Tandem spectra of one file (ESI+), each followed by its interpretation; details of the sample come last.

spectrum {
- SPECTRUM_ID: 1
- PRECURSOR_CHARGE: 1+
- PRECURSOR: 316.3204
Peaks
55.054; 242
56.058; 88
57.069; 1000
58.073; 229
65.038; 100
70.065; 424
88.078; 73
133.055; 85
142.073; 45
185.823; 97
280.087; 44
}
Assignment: Composition C19H42NO2+; not identified further. tR 138 s.
Peak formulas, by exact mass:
m/z 55.054 C4H7+
m/z 57.069 C4H9+
m/z 65.038 C5H5+

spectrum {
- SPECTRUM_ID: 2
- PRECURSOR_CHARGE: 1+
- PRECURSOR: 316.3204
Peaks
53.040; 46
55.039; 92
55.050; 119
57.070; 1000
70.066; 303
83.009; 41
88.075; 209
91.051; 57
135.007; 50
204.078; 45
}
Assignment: Composition C19H42NO2+; not identified further. tR 140 s.
Peak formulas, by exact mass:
m/z 53.040 C4H5+
m/z 57.070 C4H9+

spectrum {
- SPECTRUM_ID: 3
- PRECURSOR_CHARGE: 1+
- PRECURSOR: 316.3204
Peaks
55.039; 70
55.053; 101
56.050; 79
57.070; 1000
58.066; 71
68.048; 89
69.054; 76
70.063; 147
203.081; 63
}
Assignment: Composition C19H42NO2+; not identified further. tR 140 s.
Peak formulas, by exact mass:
m/z 55.053 C4H7+
m/z 56.050 C3H6N+
m/z 57.070 C4H9+
m/z 58.066 C3H8N+
m/z 68.048 C4H6N+

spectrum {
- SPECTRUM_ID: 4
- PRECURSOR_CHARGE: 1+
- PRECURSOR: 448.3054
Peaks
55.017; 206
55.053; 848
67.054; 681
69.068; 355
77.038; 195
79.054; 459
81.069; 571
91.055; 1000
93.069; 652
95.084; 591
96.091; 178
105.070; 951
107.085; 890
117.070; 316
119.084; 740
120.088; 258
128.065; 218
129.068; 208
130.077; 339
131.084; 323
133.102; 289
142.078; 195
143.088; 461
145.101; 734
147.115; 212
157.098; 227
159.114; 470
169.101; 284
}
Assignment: Composition C26H42NO5+; not identified further. tR 114 s.
Peak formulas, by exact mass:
m/z 55.017 C3H3O+
m/z 55.053 C4H7+
m/z 67.054 C5H7+
m/z 69.068 C5H9+
m/z 77.038 C6H5+
m/z 79.054 C6H7+
m/z 81.069 C6H9+
m/z 91.055 C7H7+
m/z 93.069 C7H9+
m/z 95.084 C7H11+
m/z 105.070 C8H9+
m/z 107.085 C8H11+
m/z 117.070 C9H9+
m/z 119.084 C9H11+
m/z 129.068 C10H9+
m/z 131.084 C10H11+
m/z 133.102 C10H13+
m/z 145.101 C11H13+
m/z 147.115 C11H15+
m/z 169.101 C13H13+

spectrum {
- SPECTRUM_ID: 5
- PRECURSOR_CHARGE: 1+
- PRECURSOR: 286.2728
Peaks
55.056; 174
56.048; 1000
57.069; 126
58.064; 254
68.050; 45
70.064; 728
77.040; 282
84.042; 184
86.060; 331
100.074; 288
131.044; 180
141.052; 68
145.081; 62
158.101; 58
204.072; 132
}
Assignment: Composition C17H36NO2+; not identified further. tR 132 s.
Peak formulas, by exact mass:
m/z 56.048 C3H6N+
m/z 57.069 C4H9+
m/z 58.064 C3H8N+
m/z 68.050 C4H6N+
m/z 70.064 C4H8N+
m/z 86.060 C4H8NO+
m/z 100.074 C5H10NO+

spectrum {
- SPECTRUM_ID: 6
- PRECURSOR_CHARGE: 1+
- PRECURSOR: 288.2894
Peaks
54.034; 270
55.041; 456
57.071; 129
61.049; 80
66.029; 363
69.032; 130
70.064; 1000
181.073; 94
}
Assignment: Composition C17H38NO2+; not identified further. tR 129 s.
Peak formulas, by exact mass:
m/z 57.071 C4H9+
m/z 69.032 C4H5O+

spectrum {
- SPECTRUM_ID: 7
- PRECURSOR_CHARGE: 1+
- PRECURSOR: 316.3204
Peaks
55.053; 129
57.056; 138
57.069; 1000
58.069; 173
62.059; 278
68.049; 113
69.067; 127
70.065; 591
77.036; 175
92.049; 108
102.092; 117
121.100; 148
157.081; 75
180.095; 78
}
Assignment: Composition C19H42NO2+; not identified further. tR 139 s.
Peak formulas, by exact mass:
m/z 55.053 C4H7+
m/z 57.069 C4H9+
m/z 121.100 C9H13+

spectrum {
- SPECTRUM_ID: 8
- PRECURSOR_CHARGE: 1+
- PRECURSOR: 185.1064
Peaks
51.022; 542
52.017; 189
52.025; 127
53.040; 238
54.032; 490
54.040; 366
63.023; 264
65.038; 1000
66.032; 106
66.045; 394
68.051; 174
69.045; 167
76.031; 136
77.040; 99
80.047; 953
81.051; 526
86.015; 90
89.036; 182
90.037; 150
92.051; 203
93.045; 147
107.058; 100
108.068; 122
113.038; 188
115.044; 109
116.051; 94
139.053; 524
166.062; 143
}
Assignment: C12H13N2+; most likely C12H12N2 as [M+H]+. No structure assigned. tR 114 s.
Peak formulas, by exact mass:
m/z 51.022 C4H3+
m/z 52.017 C3H2N+
m/z 53.040 C4H5+
m/z 54.032 C3H4N+
m/z 63.023 C5H3+
m/z 65.038 C5H5+
m/z 69.045 C3H5N2+
m/z 77.040 C6H5+
m/z 92.051 C6H6N+
m/z 93.045 C5H5N2+
m/z 113.038 C9H5+
m/z 139.053 C11H7+

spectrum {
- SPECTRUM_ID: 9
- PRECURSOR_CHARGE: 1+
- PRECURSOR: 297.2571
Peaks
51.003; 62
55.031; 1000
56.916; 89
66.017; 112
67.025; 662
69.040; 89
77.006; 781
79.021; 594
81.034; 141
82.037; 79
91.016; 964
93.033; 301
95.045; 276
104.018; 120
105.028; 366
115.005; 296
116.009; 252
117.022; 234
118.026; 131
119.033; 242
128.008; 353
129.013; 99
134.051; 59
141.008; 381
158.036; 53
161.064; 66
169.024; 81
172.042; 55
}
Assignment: No confident match or formula. tR 130 s.

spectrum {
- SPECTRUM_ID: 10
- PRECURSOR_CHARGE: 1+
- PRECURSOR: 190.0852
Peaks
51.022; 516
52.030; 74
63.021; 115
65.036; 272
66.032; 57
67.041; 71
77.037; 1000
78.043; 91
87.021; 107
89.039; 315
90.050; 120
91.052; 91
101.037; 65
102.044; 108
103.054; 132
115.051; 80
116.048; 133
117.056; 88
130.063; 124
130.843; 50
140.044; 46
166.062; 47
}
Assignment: Best ion formula, uncertain: C11H12NO2+. tR 93 s.
Peak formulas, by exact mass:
m/z 51.022 C4H3+
m/z 77.037 C6H5+
m/z 89.039 C7H5+
m/z 101.037 C8H5+
m/z 103.054 C8H7+
m/z 116.048 C8H6N+
m/z 130.063 C9H8N+

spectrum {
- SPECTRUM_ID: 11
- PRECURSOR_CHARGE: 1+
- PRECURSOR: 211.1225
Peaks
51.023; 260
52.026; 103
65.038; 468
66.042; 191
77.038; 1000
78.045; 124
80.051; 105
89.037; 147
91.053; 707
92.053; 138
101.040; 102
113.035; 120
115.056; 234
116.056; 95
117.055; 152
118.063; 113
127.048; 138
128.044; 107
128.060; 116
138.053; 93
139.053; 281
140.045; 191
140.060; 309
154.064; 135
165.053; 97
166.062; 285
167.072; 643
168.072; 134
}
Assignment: C14H15N2+; most likely C14H14N2 as [M+H]+. No structure assigned. tR 110 s.
Peak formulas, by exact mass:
m/z 51.023 C4H3+
m/z 65.038 C5H5+
m/z 77.038 C6H5+
m/z 89.037 C7H5+
m/z 91.053 C7H7+
m/z 101.040 C8H5+
m/z 118.063 C8H8N+
m/z 139.053 C11H7+
m/z 154.064 C11H8N+
Candidates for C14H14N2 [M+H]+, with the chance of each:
7% N,N-diphenylaziridin-1-amine, c1ccc(N(c2ccccc2)N2CC2)cc1
5% 2-ethenyl-1,1-diphenylhydrazine, C=CNN(c1ccccc1)c1ccccc1
88% not listed

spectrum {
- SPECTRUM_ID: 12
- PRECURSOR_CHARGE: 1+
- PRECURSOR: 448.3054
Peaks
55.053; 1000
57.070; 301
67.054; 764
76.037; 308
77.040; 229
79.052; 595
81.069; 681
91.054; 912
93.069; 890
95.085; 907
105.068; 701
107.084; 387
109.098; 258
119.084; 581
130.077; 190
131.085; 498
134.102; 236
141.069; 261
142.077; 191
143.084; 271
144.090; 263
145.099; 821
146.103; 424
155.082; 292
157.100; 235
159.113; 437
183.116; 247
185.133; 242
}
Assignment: Composition C26H42NO5+; not identified further. tR 115 s.
Peak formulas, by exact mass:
m/z 55.053 C4H7+
m/z 57.070 C4H9+
m/z 67.054 C5H7+
m/z 81.069 C6H9+
m/z 91.054 C7H7+
m/z 93.069 C7H9+
m/z 95.085 C7H11+
m/z 105.068 C8H9+
m/z 107.084 C8H11+
m/z 119.084 C9H11+
m/z 131.085 C10H11+
m/z 141.069 C11H9+
m/z 143.084 C11H11+
m/z 157.100 C12H13+
m/z 183.116 C14H15+
m/z 185.133 C14H17+

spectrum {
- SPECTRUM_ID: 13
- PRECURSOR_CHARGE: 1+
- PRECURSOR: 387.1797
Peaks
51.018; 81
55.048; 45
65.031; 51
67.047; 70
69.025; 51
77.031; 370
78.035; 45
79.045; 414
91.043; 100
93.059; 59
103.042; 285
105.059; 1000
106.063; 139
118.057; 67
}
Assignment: Unknown. tR 122 s.

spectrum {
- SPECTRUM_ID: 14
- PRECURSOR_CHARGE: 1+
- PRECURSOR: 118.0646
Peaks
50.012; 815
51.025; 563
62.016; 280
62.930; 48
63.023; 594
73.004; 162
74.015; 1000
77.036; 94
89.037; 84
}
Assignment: Composition C8H8N+; not identified further. tR 91 s.
Peak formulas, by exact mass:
m/z 63.023 C5H3+
m/z 89.037 C7H5+

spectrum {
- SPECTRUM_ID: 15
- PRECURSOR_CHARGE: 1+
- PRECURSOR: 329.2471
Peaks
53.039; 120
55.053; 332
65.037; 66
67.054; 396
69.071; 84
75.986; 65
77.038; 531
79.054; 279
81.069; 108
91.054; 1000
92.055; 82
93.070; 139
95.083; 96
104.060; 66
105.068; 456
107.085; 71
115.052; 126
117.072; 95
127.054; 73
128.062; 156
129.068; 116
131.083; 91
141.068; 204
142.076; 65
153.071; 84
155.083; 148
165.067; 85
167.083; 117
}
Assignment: Composition C22H33O2+; not identified further. tR 100 s.
Peak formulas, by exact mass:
m/z 53.039 C4H5+
m/z 55.053 C4H7+
m/z 65.037 C5H5+
m/z 67.054 C5H7+
m/z 69.071 C5H9+
m/z 77.038 C6H5+
m/z 79.054 C6H7+
m/z 81.069 C6H9+
m/z 91.054 C7H7+
m/z 93.070 C7H9+
m/z 105.068 C8H9+
m/z 107.085 C8H11+
m/z 127.054 C10H7+
m/z 141.068 C11H9+
m/z 153.071 C12H9+

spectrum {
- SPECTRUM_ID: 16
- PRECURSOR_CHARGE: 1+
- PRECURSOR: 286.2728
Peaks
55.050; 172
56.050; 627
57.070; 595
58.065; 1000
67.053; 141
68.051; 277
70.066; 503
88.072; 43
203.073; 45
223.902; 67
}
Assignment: Composition C17H36NO2+; not identified further. tR 132 s.
Peak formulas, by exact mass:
m/z 56.050 C3H6N+
m/z 57.070 C4H9+
m/z 58.065 C3H8N+
m/z 67.053 C5H7+
m/z 68.051 C4H6N+
m/z 70.066 C4H8N+

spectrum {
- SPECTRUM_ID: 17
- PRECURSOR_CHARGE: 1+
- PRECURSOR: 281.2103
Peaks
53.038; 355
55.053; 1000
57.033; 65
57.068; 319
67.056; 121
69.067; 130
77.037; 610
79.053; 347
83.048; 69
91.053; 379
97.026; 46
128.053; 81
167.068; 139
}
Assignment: Composition C17H29O3+; not identified further. tR 140 s.
Peak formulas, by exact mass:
m/z 53.038 C4H5+
m/z 55.053 C4H7+
m/z 57.033 C3H5O+
m/z 67.056 C5H7+
m/z 77.037 C6H5+
m/z 79.053 C6H7+
m/z 83.048 C5H7O+
m/z 91.053 C7H7+

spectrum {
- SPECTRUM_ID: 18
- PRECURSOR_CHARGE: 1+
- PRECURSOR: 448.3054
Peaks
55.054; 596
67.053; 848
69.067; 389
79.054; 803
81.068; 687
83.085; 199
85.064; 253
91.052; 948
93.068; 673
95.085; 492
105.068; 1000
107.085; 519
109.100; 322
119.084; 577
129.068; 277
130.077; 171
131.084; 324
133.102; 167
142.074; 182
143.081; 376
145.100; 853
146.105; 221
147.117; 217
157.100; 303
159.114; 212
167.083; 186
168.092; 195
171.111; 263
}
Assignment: Composition C26H42NO5+; not identified further. Class: Steroids and steroid derivatives. tR 114 s.
Peak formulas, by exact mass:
m/z 55.054 C4H7+
m/z 67.053 C5H7+
m/z 79.054 C6H7+
m/z 81.068 C6H9+
m/z 83.085 C6H11+
m/z 85.064 C5H9O+
m/z 93.068 C7H9+
m/z 95.085 C7H11+
m/z 105.068 C8H9+
m/z 107.085 C8H11+
m/z 109.100 C8H13+
m/z 119.084 C9H11+
m/z 129.068 C10H9+
m/z 131.084 C10H11+
m/z 133.102 C10H13+
m/z 145.100 C11H13+
m/z 147.117 C11H15+
m/z 157.100 C12H13+

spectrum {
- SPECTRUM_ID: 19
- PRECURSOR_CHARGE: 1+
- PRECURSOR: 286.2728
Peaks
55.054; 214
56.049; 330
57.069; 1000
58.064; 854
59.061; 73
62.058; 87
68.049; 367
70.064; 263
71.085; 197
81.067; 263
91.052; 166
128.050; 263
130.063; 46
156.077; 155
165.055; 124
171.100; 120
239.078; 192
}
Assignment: Composition C17H36NO2+; not identified further. tR 133 s.
Peak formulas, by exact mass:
m/z 55.054 C4H7+
m/z 56.049 C3H6N+
m/z 57.069 C4H9+
m/z 58.064 C3H8N+
m/z 62.058 C2H8NO+
m/z 68.049 C4H6N+
m/z 70.064 C4H8N+
m/z 71.085 C5H11+

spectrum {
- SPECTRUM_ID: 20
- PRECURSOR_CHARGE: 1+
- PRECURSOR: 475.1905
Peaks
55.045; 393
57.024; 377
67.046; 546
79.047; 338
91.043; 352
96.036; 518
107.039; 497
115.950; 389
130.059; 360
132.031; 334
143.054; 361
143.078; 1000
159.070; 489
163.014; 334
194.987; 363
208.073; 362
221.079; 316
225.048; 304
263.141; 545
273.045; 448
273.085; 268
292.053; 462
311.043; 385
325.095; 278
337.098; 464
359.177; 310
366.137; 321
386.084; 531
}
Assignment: No confident match or formula. tR 106 s.

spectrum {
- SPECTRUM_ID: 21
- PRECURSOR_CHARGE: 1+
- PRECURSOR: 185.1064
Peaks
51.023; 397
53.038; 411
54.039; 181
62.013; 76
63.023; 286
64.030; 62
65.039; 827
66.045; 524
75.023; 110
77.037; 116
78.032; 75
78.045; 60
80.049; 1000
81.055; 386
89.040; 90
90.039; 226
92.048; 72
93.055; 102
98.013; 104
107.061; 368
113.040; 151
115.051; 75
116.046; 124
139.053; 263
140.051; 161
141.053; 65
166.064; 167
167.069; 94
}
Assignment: C12H13N2+; most likely C12H12N2 as [M+H]+. No structure assigned. tR 113 s.
Peak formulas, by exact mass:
m/z 51.023 C4H3+
m/z 53.038 C4H5+
m/z 63.023 C5H3+
m/z 65.039 C5H5+
m/z 77.037 C6H5+
m/z 78.032 C5H4N+
m/z 80.049 C5H6N+
m/z 89.040 C7H5+
m/z 92.048 C6H6N+
m/z 107.061 C6H7N2+
m/z 139.053 C11H7+

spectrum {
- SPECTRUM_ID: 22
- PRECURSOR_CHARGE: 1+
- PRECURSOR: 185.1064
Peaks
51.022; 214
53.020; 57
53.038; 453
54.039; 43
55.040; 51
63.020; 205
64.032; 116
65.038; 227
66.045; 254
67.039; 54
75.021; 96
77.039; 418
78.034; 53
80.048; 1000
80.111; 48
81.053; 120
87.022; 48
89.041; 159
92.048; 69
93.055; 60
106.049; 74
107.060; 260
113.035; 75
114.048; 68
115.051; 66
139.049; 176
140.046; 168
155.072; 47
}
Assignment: C12H13N2+; most likely C12H12N2 as [M+H]+. No structure assigned. tR 114 s.
Peak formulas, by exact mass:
m/z 51.022 C4H3+
m/z 53.038 C4H5+
m/z 65.038 C5H5+
m/z 77.039 C6H5+
m/z 78.034 C5H4N+
m/z 80.048 C5H6N+
m/z 92.048 C6H6N+
m/z 107.060 C6H7N2+

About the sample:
Species: Antarctic bacteria
MS platform: Agilent QTOF
Study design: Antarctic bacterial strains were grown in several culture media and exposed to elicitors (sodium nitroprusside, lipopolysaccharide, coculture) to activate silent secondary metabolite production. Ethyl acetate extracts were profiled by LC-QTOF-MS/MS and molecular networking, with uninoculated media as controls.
Run details: medium: CGA
Project: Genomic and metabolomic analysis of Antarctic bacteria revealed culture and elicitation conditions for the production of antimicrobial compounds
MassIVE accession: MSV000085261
